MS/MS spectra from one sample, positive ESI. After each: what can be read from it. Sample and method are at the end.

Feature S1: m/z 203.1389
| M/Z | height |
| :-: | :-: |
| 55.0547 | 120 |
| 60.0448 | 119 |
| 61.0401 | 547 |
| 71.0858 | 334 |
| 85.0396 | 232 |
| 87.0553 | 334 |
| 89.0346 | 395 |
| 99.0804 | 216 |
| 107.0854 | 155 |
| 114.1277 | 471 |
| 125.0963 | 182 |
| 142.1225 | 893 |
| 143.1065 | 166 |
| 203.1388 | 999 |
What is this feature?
Composition C9H19N2O3+; not identified further. Confidence 1.00. RT 140 s.
Assigned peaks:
55.0547 C4H7+
60.0448 C2H6NO+
71.0858 C5H11+
85.0396 C3H5N2O+
87.0553 C3H7N2O+
89.0346 C2H5N2O2+
99.0804 C6H11O+
107.0854 C8H11+
114.1277 C7H16N+
125.0963 C8H13O+
142.1225 C8H16NO+
143.1065 C8H15O2+
203.1388 C9H19N2O3+ (precursor)

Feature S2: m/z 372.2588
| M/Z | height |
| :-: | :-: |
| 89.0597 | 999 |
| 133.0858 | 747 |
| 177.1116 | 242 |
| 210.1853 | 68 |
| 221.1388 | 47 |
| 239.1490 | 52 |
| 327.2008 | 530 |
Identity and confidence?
Likely formula C16H34O8 ([M+NH4]+, ion C16H38NO8+). Likely class: Organooxygen compounds. Confidence 0.95. RT 135 s.
Possible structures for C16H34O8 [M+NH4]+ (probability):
CCOCCOCCOCCOCCOCCOCCOCCO: 0.20
something else: 0.80
Assigned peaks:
89.0597 C4H9O2+
133.0858 C6H13O3+
177.1116 C8H17O4+
210.1853 C13H24NO+
239.1490 C10H23O6+
327.2008 C14H31O8+

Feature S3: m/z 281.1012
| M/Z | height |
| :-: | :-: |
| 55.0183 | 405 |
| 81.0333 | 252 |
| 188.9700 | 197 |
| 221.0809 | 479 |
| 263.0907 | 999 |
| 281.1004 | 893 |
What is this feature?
Tentative composition C14H17O6+. Confidence 0.57. RT 117 s.
Possible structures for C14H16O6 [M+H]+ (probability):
CC(=O)C1C2OC3(C)C1CC(=O)CC31OC(=O)C2(C)O1: 0.11
something else: 0.89
Assigned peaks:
55.0183 C3H3O+
81.0333 C5H5O+
221.0809 C12H13O4+
263.0907 C14H15O5+
281.1004 C14H17O6+ (precursor)

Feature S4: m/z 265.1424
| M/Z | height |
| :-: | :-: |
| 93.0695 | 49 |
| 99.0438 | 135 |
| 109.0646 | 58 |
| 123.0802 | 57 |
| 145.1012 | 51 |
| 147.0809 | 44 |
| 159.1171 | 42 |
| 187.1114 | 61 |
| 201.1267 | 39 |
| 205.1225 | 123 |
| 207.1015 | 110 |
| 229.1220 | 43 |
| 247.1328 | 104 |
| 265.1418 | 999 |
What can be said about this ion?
Precursor ion composition C15H21O4+; no structure assigned. RT 142 s.
Assigned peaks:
93.0695 C7H9+
99.0438 C5H7O2+
109.0646 C7H9O+
123.0802 C8H11O+
145.1012 C11H13+
147.0809 C10H11O+
159.1171 C12H15+
187.1114 C13H15O+
201.1267 C14H17O+
205.1225 C13H17O2+
207.1015 C12H15O3+
229.1220 C15H17O2+
247.1328 C15H19O3+
265.1418 C15H21O4+ (precursor)

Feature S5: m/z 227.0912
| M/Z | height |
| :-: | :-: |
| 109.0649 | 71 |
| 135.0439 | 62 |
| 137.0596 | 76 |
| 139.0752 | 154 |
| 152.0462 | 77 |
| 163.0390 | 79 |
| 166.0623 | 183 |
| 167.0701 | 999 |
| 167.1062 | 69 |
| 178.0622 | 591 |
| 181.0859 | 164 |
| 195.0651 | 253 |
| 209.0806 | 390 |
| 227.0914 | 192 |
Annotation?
Likely formula C11H14O5 ([M+H]+, ion C11H15O5+). Confidence 0.82. RT 127 s.
Assigned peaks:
109.0649 C7H9O+
135.0439 C8H7O2+
137.0596 C8H9O2+
139.0752 C8H11O2+
163.0390 C9H7O3+
166.0623 C9H10O3+•
167.0701 C9H11O3+
178.0622 C10H10O3+•
181.0859 C10H13O3+
195.0651 C10H11O4+
209.0806 C11H13O4+
227.0914 C11H15O5+ (precursor)

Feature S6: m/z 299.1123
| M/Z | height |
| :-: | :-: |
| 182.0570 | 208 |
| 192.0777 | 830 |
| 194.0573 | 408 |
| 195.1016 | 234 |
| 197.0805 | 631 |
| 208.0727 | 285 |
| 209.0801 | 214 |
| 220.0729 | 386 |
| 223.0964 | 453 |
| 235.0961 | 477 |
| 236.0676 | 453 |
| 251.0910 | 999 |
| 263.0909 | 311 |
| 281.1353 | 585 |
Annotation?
Formula C14H18O7 ([M+H]+), rings plus double bonds: 6. No structure assigned. RT 128 s.
Assigned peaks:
182.0570 C9H10O4+•
192.0777 C11H12O3+•
194.0573 C10H10O4+•
195.1016 C11H15O3+
197.0805 C10H13O4+
208.0727 C11H12O4+•
209.0801 C11H13O4+
220.0729 C12H12O4+•
223.0964 C12H15O4+
235.0961 C13H15O4+
236.0676 C12H12O5+•
251.0910 C13H15O5+
263.0909 C14H15O5+

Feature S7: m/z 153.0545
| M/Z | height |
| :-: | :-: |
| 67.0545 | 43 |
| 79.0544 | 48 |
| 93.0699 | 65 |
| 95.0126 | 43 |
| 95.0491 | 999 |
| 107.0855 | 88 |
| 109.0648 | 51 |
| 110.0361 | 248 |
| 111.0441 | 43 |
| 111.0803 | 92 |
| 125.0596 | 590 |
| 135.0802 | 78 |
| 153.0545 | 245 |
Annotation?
Composition C8H9O3+; not identified further. May be an in-source fragment. Confidence 1.00. RT 134 s.
Assigned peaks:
67.0545 C5H7+
79.0544 C6H7+
95.0126 C5H3O2+
95.0491 C6H7O+
109.0648 C7H9O+
110.0361 C6H6O2+•
111.0441 C6H7O2+
125.0596 C7H9O2+
153.0545 C8H9O3+ (precursor)

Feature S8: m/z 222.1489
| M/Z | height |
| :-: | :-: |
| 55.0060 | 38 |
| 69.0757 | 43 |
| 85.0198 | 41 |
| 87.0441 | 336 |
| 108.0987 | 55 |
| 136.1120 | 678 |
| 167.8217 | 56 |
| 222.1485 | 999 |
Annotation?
Composition C13H20NO2+; not identified further. Confidence 0.96. RT 120 s.
Assigned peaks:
87.0441 C4H7O2+
136.1120 C9H14N+
222.1485 C13H20NO2+ (precursor)

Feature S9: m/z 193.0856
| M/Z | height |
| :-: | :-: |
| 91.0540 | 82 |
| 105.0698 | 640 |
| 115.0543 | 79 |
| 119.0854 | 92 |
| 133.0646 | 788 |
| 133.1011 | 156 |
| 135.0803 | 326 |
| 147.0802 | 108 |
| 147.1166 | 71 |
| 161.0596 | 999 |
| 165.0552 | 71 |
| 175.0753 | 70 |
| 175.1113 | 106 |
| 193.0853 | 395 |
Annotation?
Composition C11H13O3+; not identified further. Confidence 1.00. RT 123 s.
Assigned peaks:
91.0540 C7H7+
105.0698 C8H9+
115.0543 C9H7+
119.0854 C9H11+
133.0646 C9H9O+
135.0803 C9H11O+
147.0802 C10H11O+
161.0596 C10H9O2+
165.0552 C9H9O3+
175.0753 C11H11O2+
193.0853 C11H13O3+ (precursor)

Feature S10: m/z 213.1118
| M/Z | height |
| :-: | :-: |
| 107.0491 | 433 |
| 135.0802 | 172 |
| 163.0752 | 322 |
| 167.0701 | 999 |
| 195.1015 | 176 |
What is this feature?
Composition C11H17O4+; not identified further. Likely class: Phenols. Confidence 1.00. RT 126 s.
Assigned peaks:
107.0491 C7H7O+
135.0802 C9H11O+
163.0752 C10H11O2+
167.0701 C9H11O3+
195.1015 C11H15O3+

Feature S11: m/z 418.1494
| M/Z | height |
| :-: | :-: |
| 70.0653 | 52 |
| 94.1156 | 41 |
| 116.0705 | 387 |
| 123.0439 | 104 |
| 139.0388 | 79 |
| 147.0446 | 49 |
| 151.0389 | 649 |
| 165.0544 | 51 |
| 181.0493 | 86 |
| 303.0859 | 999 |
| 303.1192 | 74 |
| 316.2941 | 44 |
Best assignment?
Composition C21H24NO8+; not identified further. Confidence 0.99. RT 131 s.
Assigned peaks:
70.0653 C4H8N+
116.0705 C5H10NO2+
123.0439 C7H7O2+
139.0388 C7H7O3+
147.0446 C9H7O2+
151.0389 C8H7O3+
165.0544 C9H9O3+
181.0493 C9H9O4+
303.0859 C16H15O6+

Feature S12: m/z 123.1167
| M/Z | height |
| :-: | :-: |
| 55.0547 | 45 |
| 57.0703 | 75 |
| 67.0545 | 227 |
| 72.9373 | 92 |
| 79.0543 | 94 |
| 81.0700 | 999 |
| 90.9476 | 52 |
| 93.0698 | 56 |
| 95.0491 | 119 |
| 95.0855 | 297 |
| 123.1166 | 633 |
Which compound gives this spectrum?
Composition C9H15+; not identified further. Confidence 1.00. RT 138 s.
Assigned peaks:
55.0547 C4H7+
57.0703 C4H9+
67.0545 C5H7+
79.0543 C6H7+
81.0700 C6H9+
93.0698 C7H9+
95.0855 C7H11+
123.1166 C9H15+ (precursor)

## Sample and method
Source given for the study: environmental samples
Acquired on: Q Exactive
Preparation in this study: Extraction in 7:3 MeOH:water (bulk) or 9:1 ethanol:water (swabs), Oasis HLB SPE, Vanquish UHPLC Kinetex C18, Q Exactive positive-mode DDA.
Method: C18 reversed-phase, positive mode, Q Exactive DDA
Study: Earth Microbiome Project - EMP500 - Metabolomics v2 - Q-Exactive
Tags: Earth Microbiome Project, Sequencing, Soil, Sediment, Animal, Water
